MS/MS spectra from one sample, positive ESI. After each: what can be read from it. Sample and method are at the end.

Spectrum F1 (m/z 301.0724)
Large (over 33%): 217.050 [C12H9O4+ loss of C4H4O2] | Medium (8 to 33%): 259.060 [C14H11O5+ loss of C2H2O]; 301.071 [precursor] | Small (up to 8%): 189.054 [C11H9O3+]; 243.029 [C13H7O5+ loss of C3H6O]; 283.060 [C16H11O5+ loss of H2O]
The ion is C16H13O6+. Elutes at 21.8 min.

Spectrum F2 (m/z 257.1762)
Large (over 33%): 81.071 [C6H9+]; 123.117 [C9H15+]; 221.154 [C14H21O2+ loss of 2 H2O] | Medium (8 to 33%): 67.055 [C5H7+]; 69.071 [C5H9+]; 83.086 [C6H11+]; 95.086 [C7H11+]; 121.101 [C9H13+]; 127.039 [C6H7O3+]; 147.117 [C11H15+]; 171.102 [C9H15O3+ loss of C5H10O]; 183.102 [C10H15O3+ loss of C4H10O] | Small (up to 8%): 55.055 [C4H7+]; 83.050 [C5H7O+]; 93.071 [C7H9+]; 97.102 [C7H13+]; 107.086 [C8H11+]; 145.101 [C11H13+]; 157.086 [C8H13O3+]; 185.132 [C14H17+ loss of H8O4]; 203.143 [C14H19O+ loss of 3 H2O]; 221.118; 239.163; 257.173 [precursor]
C14H25O4+; most likely C14H24O4 as [M+H]+. No structure assigned. Elutes at 21.8 min.

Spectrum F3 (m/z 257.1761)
Large (over 33%): 81.071 [C6H9+]; 123.117 [C9H15+]; 221.154 [C14H21O2+ loss of 2 H2O] | Medium (8 to 33%): 67.055 [C5H7+]; 69.071 [C5H9+]; 83.086 [C6H11+]; 112.076; 121.102 [C9H13+]; 127.039 [C6H7O3+]; 183.102 [C10H15O3+ loss of C4H10O]; 239.164 [C14H23O3+ loss of H2O]; 257.174 [precursor] | Small (up to 8%): 55.055 [C4H7+]; 83.050 [C5H7O+]; 93.071 [C7H9+]; 95.086 [C7H11+]; 97.102 [C7H13+]; 107.086 [C8H11+]; 140.071; 141.055 [C7H9O3+]; 145.101 [C11H13+]; 147.117 [C11H15+]; 155.107 [C9H15O2+]; 157.086 [C8H13O3+]; 171.101 [C9H15O3+ loss of C5H10O]; 185.132 [C14H17+ loss of H8O4]; 203.143 [C14H19O+ loss of 3 H2O]
C14H25O4+; most likely C14H24O4 as [M+H]+. No structure assigned. Elutes at 21.7 min.

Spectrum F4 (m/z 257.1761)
Large (over 33%): 123.117 [C9H15+]; 221.153 [C14H21O2+ loss of 2 H2O] | Medium (8 to 33%): 67.055 [C5H7+]; 69.071 [C5H9+]; 81.071 [C6H9+]; 83.086 [C6H11+]; 95.086 [C7H11+]; 121.101 [C9H13+]; 127.039 [C6H7O3+]; 147.117 [C11H15+]; 183.101 [C10H15O3+ loss of C4H10O]; 239.164 [C14H23O3+ loss of H2O] | Small (up to 8%): 55.055 [C4H7+]; 83.050 [C5H7O+]; 93.071 [C7H9+]; 97.102 [C7H13+]; 107.086 [C8H11+]; 145.101 [C11H13+]; 157.087 [C8H13O3+]; 159.118 [C12H15+ loss of C2H10O4]; 171.102 [C9H15O3+ loss of C5H10O]; 185.132 [C14H17+ loss of H8O4]; 203.144 [C14H19O+ loss of 3 H2O]; 257.173 [precursor]
C14H25O4+; most likely C14H24O4 as [M+H]+. No structure assigned. Elutes at 21.8 min.

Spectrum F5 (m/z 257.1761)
Large (over 33%): 81.071 [C6H9+]; 123.117 [C9H15+]; 221.154 [C14H21O2+ loss of 2 H2O] | Medium (8 to 33%): 67.055 [C5H7+]; 69.071 [C5H9+]; 83.086 [C6H11+]; 95.086 [C7H11+]; 121.102 [C9H13+]; 127.039; 147.117 [C11H15+]; 171.102; 183.102 [C10H15O3+ loss of C4H10O]; 239.164 [C14H23O3+ loss of H2O] | Small (up to 8%): 55.055 [C4H7+]; 83.050 [C5H7O+]; 93.071 [C7H9+]; 97.102 [C7H13+]; 107.086 [C8H11+]; 119.086 [C9H11+]; 141.055; 145.101; 155.107; 157.086; 159.117; 185.133; 203.143 [C14H19O+ loss of 3 H2O]; 257.173 [precursor]
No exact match. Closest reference: 3-hydroxy-8-undecenoic acid, CCC=CCCCCC(O)CC(=O)O ([M+H]+ 201.1485), shifted by +56.0262 (+C3H4O). Likely C14H24O4, observed as [M+H]+. Treat the relationship as a lead only. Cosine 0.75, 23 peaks. Elutes at 21.8 min.

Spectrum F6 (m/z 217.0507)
Large (over 33%): 189.055 [C11H9O3+ loss of CO]; 217.049 [precursor] | Small (up to 8%): 99.081; 175.088
The ion is C12H9O4+. Elutes at 21.8 min.

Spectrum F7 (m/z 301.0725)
Large (over 33%): 217.050 [C12H9O4+ loss of C4H4O2] | Medium (8 to 33%): 259.060 [C14H11O5+ loss of C2H2O]; 301.071 [precursor] | Small (up to 8%): 189.054 [C11H9O3+]; 243.029 [C13H7O5+ loss of C3H6O]; 283.060 [C16H11O5+ loss of H2O]
The ion is C16H13O6+. Elutes at 21.8 min.

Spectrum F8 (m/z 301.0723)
Large (over 33%): 217.050 [C12H9O4+ loss of C4H4O2] | Medium (8 to 33%): 259.060 [C14H11O5+ loss of C2H2O]; 301.071 [precursor] | Small (up to 8%): 189.055 [C11H9O3+]; 243.029 [C13H7O5+ loss of C3H6O]; 283.060 [C16H11O5+ loss of H2O]
The ion is C16H13O6+. Elutes at 21.7 min.

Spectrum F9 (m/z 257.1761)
Large (over 33%): 81.071 [C6H9+]; 123.117 [C9H15+]; 221.154 [C14H21O2+ loss of 2 H2O] | Medium (8 to 33%): 67.055 [C5H7+]; 69.071 [C5H9+]; 83.086 [C6H11+]; 95.086 [C7H11+]; 121.101 [C9H13+]; 127.039 [C6H7O3+]; 147.117 [C11H15+]; 171.102 [C9H15O3+ loss of C5H10O]; 183.102 [C10H15O3+ loss of C4H10O]; 239.165 [C14H23O3+ loss of H2O]; 257.175 [precursor] | Small (up to 8%): 55.055 [C4H7+]; 83.050 [C5H7O+]; 93.071 [C7H9+]; 97.102 [C7H13+]; 107.086 [C8H11+]; 112.076; 113.060 [C6H9O2+]; 145.101 [C11H13+]; 157.086 [C8H13O3+]; 159.117 [C12H15+ loss of C2H10O4]; 185.133 [C14H17+ loss of H8O4]; 203.143 [C14H19O+ loss of 3 H2O]
C14H25O4+; most likely C14H24O4 as [M+H]+. No structure assigned. Elutes at 21.7 min.

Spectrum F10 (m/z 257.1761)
Large (over 33%): 123.117 [C9H15+]; 221.154 [C14H21O2+ loss of 2 H2O] | Medium (8 to 33%): 81.071 [C6H9+]; 83.086 [C6H11+]; 95.086 [C7H11+]; 112.076; 121.102 [C9H13+]; 127.039 [C6H7O3+]; 147.117 [C11H15+]; 183.102 [C10H15O3+ loss of C4H10O]; 239.164 [C14H23O3+ loss of H2O] | Small (up to 8%): 55.055 [C4H7+]; 67.055 [C5H7+]; 69.071 [C5H9+]; 83.050 [C5H7O+]; 97.102 [C7H13+]; 107.086 [C8H11+]; 140.071; 141.055 [C7H9O3+]; 145.101 [C11H13+]; 157.086 [C8H13O3+]; 159.118 [C12H15+ loss of C2H10O4]; 169.086 [C9H13O3+ loss of C5H12O]; 171.102 [C9H15O3+ loss of C5H10O]; 185.133 [C14H17+ loss of H8O4]; 203.144 [C14H19O+ loss of 3 H2O]; 257.174 [precursor]
C14H25O4+; most likely C14H24O4 as [M+H]+. No structure assigned. Elutes at 21.7 min.

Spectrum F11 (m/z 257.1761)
Large (over 33%): 123.117 [C9H15+]; 221.154 [C14H21O2+ loss of 2 H2O] | Medium (8 to 33%): 67.055 [C5H7+]; 69.071 [C5H9+]; 81.071 [C6H9+]; 95.086 [C7H11+]; 97.102 [C7H13+]; 121.102 [C9H13+]; 127.040 [C6H7O3+]; 147.117 [C11H15+]; 171.102 [C9H15O3+ loss of C5H10O]; 183.102 [C10H15O3+ loss of C4H10O]; 239.164 [C14H23O3+ loss of H2O] | Small (up to 8%): 55.055 [C4H7+]; 83.050 [C5H7O+]; 83.086 [C6H11+]; 93.071 [C7H9+]; 107.086 [C8H11+]; 109.102 [C8H13+]; 113.060 [C6H9O2+]; 119.086 [C9H11+]; 123.081 [C8H11O+]; 145.102 [C11H13+]; 155.107 [C9H15O2+]; 157.087 [C8H13O3+]; 159.117 [C12H15+ loss of C2H10O4]; 175.148 [C13H19+ loss of CH6O4]; 185.133 [C14H17+ loss of H8O4]; 203.143 [C14H19O+ loss of 3 H2O]; 257.172
C14H25O4+; most likely C14H24O4 as [M+H]+. No structure assigned. Elutes at 21.8 min.

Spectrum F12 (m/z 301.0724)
Large (over 33%): 217.050 [C12H9O4+ loss of C4H4O2] | Medium (8 to 33%): 259.060 [C14H11O5+ loss of C2H2O]; 301.071 [precursor] | Small (up to 8%): 189.054 [C11H9O3+]; 243.029 [C13H7O5+ loss of C3H6O]; 283.060 [C16H11O5+ loss of H2O]
The ion is C16H13O6+. Elutes at 21.8 min.

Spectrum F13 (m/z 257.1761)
Large (over 33%): 81.071 [C6H9+]; 123.117 [C9H15+]; 221.154 [C14H21O2+ loss of 2 H2O] | Medium (8 to 33%): 67.055 [C5H7+]; 83.086 [C6H11+]; 95.086 [C7H11+]; 112.076; 121.102 [C9H13+]; 127.039 [C6H7O3+]; 147.117 [C11H15+]; 183.102 [C10H15O3+ loss of C4H10O]; 239.164 [C14H23O3+ loss of H2O]; 257.174 [precursor] | Small (up to 8%): 55.055 [C4H7+]; 69.071 [C5H9+]; 83.050 [C5H7O+]; 97.102 [C7H13+]; 107.086 [C8H11+]; 140.071; 145.101 [C11H13+]; 157.086 [C8H13O3+]; 159.117 [C12H15+ loss of C2H10O4]; 171.102 [C9H15O3+ loss of C5H10O]; 185.132 [C14H17+ loss of H8O4]; 203.143 [C14H19O+ loss of 3 H2O]
C14H25O4+; most likely C14H24O4 as [M+H]+. No structure assigned. Elutes at 21.7 min.

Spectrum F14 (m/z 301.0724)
Large (over 33%): 217.050 [C12H9O4+ loss of C4H4O2] | Medium (8 to 33%): 259.060 [C14H11O5+ loss of C2H2O]; 301.071 [precursor] | Small (up to 8%): 189.054 [C11H9O3+]; 283.060 [C16H11O5+ loss of H2O]
The ion is C16H13O6+. Elutes at 21.7 min.

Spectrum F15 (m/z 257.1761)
Large (over 33%): 81.071 [C6H9+]; 123.117 [C9H15+]; 221.154 [C14H21O2+ loss of 2 H2O] | Medium (8 to 33%): 67.055 [C5H7+]; 69.071 [C5H9+]; 83.086 [C6H11+]; 95.086 [C7H11+]; 121.102 [C9H13+]; 147.117 [C11H15+]; 171.102 [C9H15O3+ loss of C5H10O]; 183.102 [C10H15O3+ loss of C4H10O]; 239.164 [C14H23O3+ loss of H2O]; 257.174 [precursor] | Small (up to 8%): 55.055 [C4H7+]; 83.050 [C5H7O+]; 93.071 [C7H9+]; 97.102 [C7H13+]; 107.086 [C8H11+]; 127.039 [C6H7O3+]; 141.055 [C7H9O3+]; 145.101 [C11H13+]; 157.086 [C8H13O3+]; 185.132 [C14H17+ loss of H8O4]; 203.143 [C14H19O+ loss of 3 H2O]
C14H25O4+; most likely C14H24O4 as [M+H]+. No structure assigned. Elutes at 21.7 min.

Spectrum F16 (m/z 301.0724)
Large (over 33%): 217.050 [C12H9O4+ loss of C4H4O2] | Medium (8 to 33%): 259.060 [C14H11O5+ loss of C2H2O]; 301.071 [precursor] | Small (up to 8%): 189.054 [C11H9O3+]; 243.029 [C13H7O5+ loss of C3H6O]; 283.060 [C16H11O5+ loss of H2O]
The ion is C16H13O6+. Elutes at 21.7 min.

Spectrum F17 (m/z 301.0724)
Large (over 33%): 217.050 [C12H9O4+ loss of C4H4O2] | Medium (8 to 33%): 259.060 [C14H11O5+ loss of C2H2O]; 301.071 [precursor] | Small (up to 8%): 189.055 [C11H9O3+]; 243.029 [C13H7O5+ loss of C3H6O]; 283.060 [C16H11O5+ loss of H2O]
The ion is C16H13O6+. Elutes at 21.7 min.

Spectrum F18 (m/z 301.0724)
Large (over 33%): 217.050 [C12H9O4+ loss of C4H4O2] | Medium (8 to 33%): 259.060 [C14H11O5+ loss of C2H2O]; 301.071 [precursor] | Small (up to 8%): 189.054 [C11H9O3+]; 243.029 [C13H7O5+ loss of C3H6O]; 283.060 [C16H11O5+ loss of H2O]
The ion is C16H13O6+. Elutes at 21.8 min.

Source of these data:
Organism or sample type: Streptomyces coelicolor
Mass spectrometer: Diones UltiMate 3000
Preparation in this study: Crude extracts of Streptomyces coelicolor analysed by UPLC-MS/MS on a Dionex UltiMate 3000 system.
Title: Streptomyces data August 2019
Accession: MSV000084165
